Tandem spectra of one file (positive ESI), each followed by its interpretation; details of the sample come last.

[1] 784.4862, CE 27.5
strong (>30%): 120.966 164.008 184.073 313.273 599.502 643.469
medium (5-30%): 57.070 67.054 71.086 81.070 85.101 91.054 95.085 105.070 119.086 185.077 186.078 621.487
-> Composition C43H72NNaO8P+; not identified further. Class: Glycerophospholipids. Another ion of the same compound would help confirm this. (p = 0.93). Observed at 14.7 min.
Peak assignments: 643.469 C41H64NaO4+; 313.273 C19H37O3+; 164.008 C2H8NNaO4P+; 119.086 C9H11+; 105.070 C8H9+; 95.085 C7H11+; 91.054 C7H7+; 85.101 C6H13+; 81.070 C6H9+; 71.086 C5H11+; 67.054 C5H7+; 57.070 C4H9+

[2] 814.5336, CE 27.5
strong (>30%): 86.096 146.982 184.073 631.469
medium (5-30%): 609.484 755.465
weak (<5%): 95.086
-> Likely formula C45H78NO8P ([M+Na]+, ion C45H78NNaO8P+). Class: Glycerophospholipids. (p = 0.97). Observed at 14.7 min.
Peak assignments: 146.982 C2H5NaO4P+; 95.086 C7H11+; 86.096 C5H12N+

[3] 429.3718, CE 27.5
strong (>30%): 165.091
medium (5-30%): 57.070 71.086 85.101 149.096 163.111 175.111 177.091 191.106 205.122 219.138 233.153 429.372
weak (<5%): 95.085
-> Composition C29H49O2+; not identified further. Class: Prenol lipids. (p = 0.99). Observed at 14.8 min.
Peak assignments: 429.372 C29H49O2+ precursor; 233.153 C15H21O2+; 219.138 C14H19O2+; 205.122 C13H17O2+; 191.106 C12H15O2+; 177.091 C11H13O2+; 175.111 C12H15O+; 165.091 C10H13O2+; 163.111 C11H15O+; 149.096 C10H13O+; 95.085 C7H11+; 85.101 C6H13+; 71.086 C5H11+; 57.070 C4H9+

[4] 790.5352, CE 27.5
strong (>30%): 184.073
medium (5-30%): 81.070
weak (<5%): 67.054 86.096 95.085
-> Ion formula probably C45H77NO8P+. Observed at 14.6 min.
Peak assignments: 95.085 C7H11+; 86.096 C5H12N+; 81.070 C6H9+; 67.054 C5H7+

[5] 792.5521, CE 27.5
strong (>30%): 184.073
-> Ion formula probably C45H79NO8P+. Observed at 14.8 min.

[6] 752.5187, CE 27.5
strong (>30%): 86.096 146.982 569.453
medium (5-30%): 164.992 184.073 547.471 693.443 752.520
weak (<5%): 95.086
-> Likely formula C40H76NO8P ([M+Na]+, ion C40H76NNaO8P+). Class: Glycerophospholipids. (p = 0.96). Observed at 14.7 min.
Peak assignments: 752.520 C40H76NNaO8P+ precursor; 693.443 C37H67NaO8P+ loss of C3H9N; 164.992 C2H7NaO5P+; 146.982 C2H5NaO4P+; 95.086 C7H11+; 86.096 C5H12N+

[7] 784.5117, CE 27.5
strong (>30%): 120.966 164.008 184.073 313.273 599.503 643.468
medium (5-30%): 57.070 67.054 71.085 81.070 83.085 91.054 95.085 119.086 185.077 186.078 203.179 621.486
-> [M+H]+ of PS 36:4, C42H74NO10P. (p = 0.94). Observed at 14.7 min.
Peak assignments: 643.468 C36H68O7P+; 599.503 C39H67O4+; 313.273 C19H37O3+; 203.179 C15H23+; 119.086 C9H11+; 95.085 C7H11+; 91.054 C7H7+; 83.085 C6H11+; 81.070 C6H9+; 71.085 C5H11+; 67.054 C5H7+; 57.070 C4H9+

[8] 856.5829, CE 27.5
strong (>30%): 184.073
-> PC 42:9, C50H82NO8P, [M+H]+; phosphatidylcholine by its class-specific fragments. Observed at 14.8 min.

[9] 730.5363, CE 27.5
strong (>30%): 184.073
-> Composition C40H77NO8P+; not identified further. Class: Glycerophospholipids. (p = 1.00). Observed at 14.6 min.

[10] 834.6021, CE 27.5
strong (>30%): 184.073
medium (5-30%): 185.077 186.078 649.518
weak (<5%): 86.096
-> PC 40:6, C48H84NO8P, [M+H]+; phosphatidylcholine by its class-specific fragments. Observed at 14.6 min.
Peak assignments: 86.096 C5H12N+

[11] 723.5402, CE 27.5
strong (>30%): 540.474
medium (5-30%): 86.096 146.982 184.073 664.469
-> [M+Na]+ of SM 34:2;O2, C39H77N2O6P. (p = 0.98). Observed at 14.7 min.
Peak assignments: 664.469 C36H68NNaO6P+ loss of C3H9N; 540.474 C34H63NNaO2+; 146.982 C2H5NaO4P+; 86.096 C5H12N+

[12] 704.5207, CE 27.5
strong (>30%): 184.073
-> Likely formula C38H74NO8P ([M+H]+, ion C38H75NO8P+). Class: Glycerophospholipids. (p = 0.96). Observed at 14.7 min.

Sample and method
MS platform: Thermo Q Exactive Orbitrap
Run type: pooled QC
Method: positive mode
Sample metadata: treatment: High Fat Diet; sample source: Heart; material: Heart; genotype: WT
Study: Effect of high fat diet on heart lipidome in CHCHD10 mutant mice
